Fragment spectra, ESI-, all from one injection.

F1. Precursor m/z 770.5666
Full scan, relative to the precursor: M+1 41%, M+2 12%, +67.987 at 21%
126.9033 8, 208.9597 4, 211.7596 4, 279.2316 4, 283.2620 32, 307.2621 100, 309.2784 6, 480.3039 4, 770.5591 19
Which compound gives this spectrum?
Likely formula C43H82NO8P ([M-H]-, ion C43H81NO8P-). Confidence 0.97. Observed at 709 s. CE 25.

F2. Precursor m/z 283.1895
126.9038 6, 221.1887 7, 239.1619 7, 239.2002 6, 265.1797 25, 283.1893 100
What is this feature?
Likely formula C16H28O4 ([M-H]-, ion C16H27O4-). Likely class: Fatty Acyls. Confidence 0.95. Observed at 710 s. CE 25.

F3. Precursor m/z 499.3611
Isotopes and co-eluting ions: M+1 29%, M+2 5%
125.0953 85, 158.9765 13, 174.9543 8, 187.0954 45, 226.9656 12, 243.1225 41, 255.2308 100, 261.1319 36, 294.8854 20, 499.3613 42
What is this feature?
Composition C28H51O7-; not identified further. Confidence 1.00. Observed at 728 s. CE 25.

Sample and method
Source: Mus musculus
Instrument: Thermo Q Exactive Plus Orbitrap
Preparation in this study: Liver lipids extracted by MTBE/methanol/water, dried under nitrogen; reversed-phase C18 UPLC; Q Exactive Plus, positive and negative ESI, MS1 200-1800, HCD MS2; LipidSearch identification.
Time: 16 weeks
Treatment: normal diet
Method: negative mode, reversed phase C18
Material: liver
Genotype: wild type
Dataset: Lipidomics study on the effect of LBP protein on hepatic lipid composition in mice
